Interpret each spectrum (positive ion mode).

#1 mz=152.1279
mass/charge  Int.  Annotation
59.0493  1000  C3H7O+
60.0527  30
73.0647  880  C4H9O+
74.0680  32
89.0595  488  C4H9O2+
93.0335  38
93.0698  58
95.0489  42
107.0853  48
109.0647  39
111.0439  37
117.0908  192  C6H13O2+
125.0595  77
133.9267  41
135.1013  368  C6H15O3+
Call: C6H18NO3+; most likely C6H14O3 as [M+NH4]+. No structure assigned. Class: Organooxygen compounds. (p = 0.93). RT = 2.1 min

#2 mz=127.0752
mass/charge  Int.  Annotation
55.0543  55  C4H7+
57.0337  104  C3H5O+
67.0542  134  C5H7+
69.0334  50  C4H5O+
69.0697  61  C5H9+
71.0491  113  C4H7O+
79.0541  304  C6H7+
81.0333  227  C5H5O+
81.0698  1000  C6H9+
82.0731  52
83.0490  214  C5H7O+
83.0854  132  C6H11+
85.0283  721  C4H5O2+
85.0647  198  C5H9O+
85.9452  45
90.9031  99
99.0803  305  C6H11O+
108.9138  40
109.0284  220
109.0647  292  C7H9O+
109.1011  244
127.0751  449  C7H11O2+ (precursor)
Call: Ion formula C7H11O2+; adduct and structure open. (p = 1.00). RT = 2.3 min

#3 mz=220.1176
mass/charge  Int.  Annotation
55.0544  135  C4H7+
57.0699  313  C4H9+
83.0853  100  C6H11+
89.0598  600  C4H9O2+
97.0647  132  C6H9O+
101.0231  118  C4H5O3+
111.0803  133  C7H11O+
114.9691  125
119.0853  136
121.0649  545  C8H9O+
121.1009  162
125.0598  418  C7H9O2+
132.9791  154
134.9948  309
139.0750  445  C8H11O2+
143.0698  142  C7H11O3+
147.0326  103
149.0597  405  C9H9O2+
161.0969  101
167.0701  1000  C9H11O3+
185.0799  536  C9H13O4+
205.1587  373
Call: C9H18NO5+; most likely C9H14O5 as [M+NH4]+. No structure assigned. (p = 0.99). RT = 2.6 min

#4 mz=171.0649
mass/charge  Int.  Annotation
69.0698  228  C5H9+
81.0696  136  C6H9+
89.0707  110
93.0698  186  C7H9+
97.0646  114  C6H9O+
107.0854  226
109.1010  109
109.9585  134
111.0438  492  C6H7O2+
111.0802  128
124.0060  193
124.0755  130
125.0958  224
128.9505  144
130.0497  103
130.9662  362
135.1166  111
139.0387  1000  C7H7O3+
143.1066  156
153.0903  169
153.1268  106
171.0645  138  C8H11O4+ (precursor)
Call: C8H11O4+; most likely C8H10O4 as [M+H]+. No structure assigned. (p = 0.95). RT = 1.9 min

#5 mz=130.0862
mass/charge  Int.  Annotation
55.0546  134  C4H7+
67.0541  96  C5H7+
68.9970  81  C3HO2+
69.0698  141  C5H9+
70.0650  107  C4H8N+
71.0490  281  C4H7O+
73.0647  310  C4H9O+
75.0260  549
83.0854  87
84.0442  1000  C4H6NO+
84.0806  493  C5H10N+
85.0282  115  C4H5O2+
85.0475  62
85.0647  147  C5H9O+
88.0755  622  C4H10NO+
88.1117  91
89.0596  189  C4H9O2+
111.0802  42
111.9683  72
113.0598  90  C6H9O2+
113.9634  515
130.0859  438  C6H12NO2+ (precursor)
Call: C6H12NO2+; most likely C6H11NO2 as [M+H]+. No structure assigned. (p = 0.95). RT = 1.9 min.
Ranked candidates for C6H11NO2 [M+H]+: vigabatrin, C=CC(N)CCC(=O)O 16% | 2-iminohexanoic acid, CCCCC(=N)C(=O)O 7% | 4-(2-hydroxyethyl)-4-methylazetidin-2-one, CC1(CCO)CC(=O)N1 3% | something else 74%

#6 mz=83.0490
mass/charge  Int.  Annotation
55.0545  414  C4H7+
56.0496  80
68.9312  32
83.0490  1000  C5H7O+ (precursor)
Call: Ion formula C5H7O+; adduct and structure open. Possibly formed in the source. (p = 1.00). RT = 2.1 min

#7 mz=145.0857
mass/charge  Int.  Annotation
57.0336  49  C3H5O+
67.0542  54  C5H7+
69.0333  51  C4H5O+
79.0541  104  C6H7+
81.0698  402  C6H9+
82.0651  66
84.9596  296
85.0284  364  C4H5O2+
85.0648  106  C5H9O+
85.9454  74
99.0441  77  C5H7O2+
99.0805  178  C6H11O+
100.0756  412
103.0391  77  C4H7O3+
103.9556  277
104.0087  199
108.9613  62
109.0649  99  C7H9O+
121.9659  73
122.0192  192
126.9721  103
127.0753  1000  C7H11O2+
Call: C7H13O3+; most likely C7H12O3 as [M+H]+. No structure assigned. (p = 0.90). RT = 2.2 min

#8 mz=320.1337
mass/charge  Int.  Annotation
69.0334  49  C4H5O+
81.0334  41  C5H5O+
85.0283  282  C4H5O2+
97.0283  93  C5H5O2+
109.0283  1000  C6H5O2+
127.0389  60  C6H7O3+
141.0544  859  C7H9O3+
145.0494  32
177.0540  31
Call: Ion formula C13H22NO8+; adduct and structure open. Class: Organooxygen compounds. (p = 1.00). RT = 2.2 min

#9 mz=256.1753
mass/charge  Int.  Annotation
54.9403  48
57.0336  50  C3H5O+
80.0744  59
89.0596  1000  C4H9O2+
105.0333  102  C7H5O+
127.9644  97
133.0507  62
133.0857  600  C6H13O3+
137.0241  61
137.0596  132  C8H9O2+
151.0744  72
152.9202  72
163.0754  306
176.1004  61
197.0116  66
200.0932  56
239.1488  336  C10H23O6+
241.7658  76
Call: Ion formula C10H26NO6+; adduct and structure open. This ion alone may not settle the call. (p = 0.94). RT = 2.1 min

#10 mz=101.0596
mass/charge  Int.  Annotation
53.0388  47  C4H5+
55.0545  692  C4H7+
56.9650  258
58.0653  57
59.0493  226  C3H7O+
61.0075  106
70.0126  89
74.0599  50
74.0964  103
83.0490  1000  C5H7O+
83.0854  99
84.0524  58
85.0283  51  C4H5O2+
101.0597  296  C5H9O2+ (precursor)
Call: Ion formula C5H9O2+; adduct and structure open. Possibly formed in the source. (p = 1.00). RT = 2.3 min

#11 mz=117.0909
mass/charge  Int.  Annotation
59.0493  1000  C3H7O+
71.0490  110  C4H7O+
72.0442  43
75.0259  491
88.0755  77
89.0595  83  C4H9O2+
98.9840  41
99.0439  139
117.0909  44  C6H13O2+ (precursor)
Call: Ion formula C6H13O2+; adduct and structure open. (p = 0.99). RT = 2.1 min

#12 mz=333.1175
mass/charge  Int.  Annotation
111.0439  174  C6H7O2+
137.0595  570  C8H9O2+
139.0387  1000  C7H7O3+
149.0600  100  C9H9O2+
171.0649  528  C8H11O4+
201.9560  153
219.9668  58
250.8802  88
Call: C14H21O9+; most likely C14H20O9 as [M+H]+. No structure assigned. Class: Organooxygen compounds. (p = 0.97). RT = 1.9 min

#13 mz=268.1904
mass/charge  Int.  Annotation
59.0853  51  C4H11+
67.0546  63  C5H7+
73.0645  58  C4H9O+
85.0284  83  C4H5O2+
89.0597  75
95.9329  61
98.9838  277
110.0442  60
135.1022  64  C6H15O3+
155.1261  60
177.0907  565
195.1010  1000  C11H15O3+
Call: Ion formula C15H26NO3+; adduct and structure open. (p = 0.99). RT = 2.3 min

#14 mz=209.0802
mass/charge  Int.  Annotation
55.0180  140  C3H3O+
59.0494  1000  C3H7O+
81.0696  95  C6H9+
84.9595  798
93.0695  115  C7H9+
101.0599  87  C5H9O2+
103.0542  100  C8H7+
111.0076  385  C5H3O3+
121.0648  315  C8H9O+
125.9861  128
129.0179  902  C5H5O4+
131.0491  92  C9H7O+
139.0022  483
145.0285  233  C9H5O2+
149.0592  267  C9H9O2+
153.0555  90
157.0130  252
163.0753  97  C10H11O2+
177.0552  489  C10H9O3+
191.0706  278  C11H11O3+
194.0208  106
209.0801  99  C11H13O4+ (precursor)
Call: Ion formula C11H13O4+; adduct and structure open. (p = 1.00). RT = 2.1 min.
Ranked candidates for C11H12O4 [M+H]+: Sinapaldehyde, COc1cc(C=CC=O)cc(OC)c1O 19% | Methyl ferulate, COC(=O)C=Cc1ccc(O)c(OC)c1 6% | something else 75%

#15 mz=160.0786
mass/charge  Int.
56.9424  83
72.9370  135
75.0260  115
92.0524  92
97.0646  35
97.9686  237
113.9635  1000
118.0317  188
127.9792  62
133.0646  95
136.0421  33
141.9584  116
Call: Unassigned. RT = 2.5 min

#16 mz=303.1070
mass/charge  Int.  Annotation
69.0333  71  C4H5O+
69.0697  237  C5H9+
81.0337  51  C5H5O+
85.0284  413  C4H5O2+
97.0284  259  C5H5O2+
109.0284  1000  C6H5O2+
111.1166  288  C8H15+
123.0444  54  C7H7O2+
137.0597  111  C8H9O2+
139.0394  51  C7H7O3+
140.0340  55
141.0544  630  C7H9O3+
147.0437  185  C9H7O2+
151.0384  58  C8H7O3+
153.0546  113  C8H9O3+
165.0547  187  C9H9O3+
175.0388  62  C10H7O3+
177.0543  524  C10H9O3+
179.0699  75  C10H11O3+
189.0546  192  C11H9O3+
207.0654  310  C11H11O4+
286.2208  70
Call: C13H19O8+; most likely C13H18O8 as [M+H]+. No structure assigned. (p = 0.91). RT = 2.1 min.
Ranked candidates for C13H18O8 [M+H]+: Tachioside, COc1cc(OC2OC(CO)C(O)C(O)C2O)ccc1O 19% | something else 81%

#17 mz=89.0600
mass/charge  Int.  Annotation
56.9648  145
61.0285  1000  C2H5O2+
70.0649  56
72.0443  170
Call: Ion formula C4H9O2+; adduct and structure open. Possibly formed in the source. (p = 0.98). RT = 2.7 min

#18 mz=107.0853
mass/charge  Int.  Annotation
56.9649  30
77.0383  38
79.0541  687  C6H7+
80.0575  36
91.0540  1000  C7H7+
92.0574  45
95.0490  31
105.0695  367
107.0854  728  C8H11+ (precursor)
Call: Ion formula C8H11+; adduct and structure open. (p = 1.00). RT = 2.5 min.
Ranked candidates for C8H12O [M+H-H2O]+: 2,5-dimethylcyclohexa-2,4-dien-1-ol, CC1=CC=C(C)C(O)C1 7% | 1,5-dimethylcyclohexa-2,4-dien-1-ol, CC1=CC=CC(C)(O)C1 6% | 1,4-dimethylcyclohexa-2,4-dien-1-ol, CC1=CCC(C)(O)C=C1 5% | something else 82%

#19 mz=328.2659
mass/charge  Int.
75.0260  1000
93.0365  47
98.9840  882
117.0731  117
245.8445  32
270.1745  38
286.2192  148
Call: Unknown. RT = 2.3 min

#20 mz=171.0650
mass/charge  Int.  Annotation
55.0543  127  C4H7+
69.0697  244  C5H9+
72.9368  139
81.0332  195  C5H5O+
81.0696  131  C6H9+
83.0489  169  C5H7O+
83.0853  139  C6H11+
84.9593  143
89.0707  196
89.9396  193
93.0695  156  C7H9+
95.0852  178
97.0646  146  C6H9O+
107.0852  257
109.9584  195
111.0439  535  C6H7O2+
125.0959  235
128.9505  169
130.9662  652
135.1164  140
139.0386  1000  C7H7O3+
153.0907  152
Call: C8H11O4+; most likely C8H10O4 as [M+H]+. No structure assigned. (p = 0.96). RT = 2.4 min

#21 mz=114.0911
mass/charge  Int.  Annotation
55.0543  10  C4H7+
67.0543  40  C5H7+
68.0494  13  C4H6N+
69.0699  248  C5H9+
71.0490  30  C4H7O+
72.9370  105
73.0648  54  C4H9O+
79.0541  70  C6H7+
85.0645  17  C5H9O+
87.0438  17
96.0805  52  C6H10N+
97.0647  64  C6H9O+
114.0912  1000  C6H12NO+ (precursor)
Call: Ion formula C6H12NO+; adduct and structure open. (p = 1.00). RT = 2.6 min

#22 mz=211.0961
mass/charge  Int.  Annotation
87.0439  46  C4H7O2+
93.0698  81  C7H9+
95.0854  47  C7H11+
103.0543  36
105.0335  224  C7H5O+
109.1010  31
121.0645  176  C8H9O+
123.0440  105  C7H7O2+
137.0595  37
149.0595  888  C9H9O2+
150.0632  37
151.0392  35
167.0701  1000  C9H11O3+
168.0735  81
179.0344  45
181.0857  265  C10H13O3+
195.1231  31
211.0939  36  C11H15O4+ (precursor)
Call: Ion formula C11H15O4+; adduct and structure open. (p = 1.00). RT = 2.6 min

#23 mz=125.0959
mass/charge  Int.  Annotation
55.0546  249  C4H7+
56.9649  142
69.0333  131  C4H5O+
69.0698  50  C5H9+
71.9292  36
77.0387  37
78.9970  68
79.0542  382  C6H7+
81.0697  294  C6H9+
82.0651  37
83.0491  632  C5H7O+
83.0854  56  C6H11+
84.9375  58
84.9596  868
89.9398  268
91.0542  199  C7H7+
97.0646  206  C6H9O+
105.0698  134
107.0854  1000  C8H11+
109.0648  39
111.0207  129
125.0960  874  C8H13O+ (precursor)
Call: Ion formula C8H13O+; adduct and structure open. (p = 1.00). RT = 2.6 min

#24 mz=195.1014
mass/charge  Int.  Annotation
81.0334  527  C5H5O+
83.9296  93
85.9452  89
89.0596  341
95.0854  93  C7H11+
108.9612  139
109.0284  145  C6H5O2+
109.9585  206
113.9401  276
113.9634  175
121.0647  114  C8H9O+
121.1006  86  C9H13+
126.9717  181
131.9511  125
135.0437  188  C8H7O2+
135.9260  214
154.9666  185
163.0381  172
163.0751  1000  C10H11O2+
177.0547  116
177.0906  380  C11H13O2+
177.1635  246
Call: C11H15O3+; most likely C11H14O3 as [M+H]+. No structure assigned. (p = 0.91). RT = 2.3 min

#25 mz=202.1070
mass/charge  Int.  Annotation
71.0490  134  C4H7O+
84.9596  121
86.0599  1000  C4H8NO+
87.0439  199  C4H7O2+
95.0855  81  C7H11+
98.0598  251  C5H8NO+
99.0439  935  C5H7O2+
99.9689  119
104.0705  209  C4H10NO2+
109.0646  62  C7H9O+
113.9638  94
114.9561  42
115.0390  44  C5H7O3+
131.9507  40
137.9640  136
138.0911  174  C8H12NO+
143.9591  45
161.0114  139
166.0860  399  C9H12NO2+
167.1064  41
184.0966  536  C9H14NO3+
184.1333  74
Call: Ion formula C9H16NO4+; adduct and structure open. Class: Carboxylic acids and derivatives. (p = 1.00). RT = 2.3 min

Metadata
Organisms in the study include: Bacteria, Fungi
Mass spectrometer: Q Exactive Plus
Study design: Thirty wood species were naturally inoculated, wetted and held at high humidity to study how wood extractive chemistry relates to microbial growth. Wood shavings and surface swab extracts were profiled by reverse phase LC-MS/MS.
Material: wood shavings extract
Method: reverse phase LC-MS/MS, Q Exactive Plus
Extract: 50% methanol soak
Study: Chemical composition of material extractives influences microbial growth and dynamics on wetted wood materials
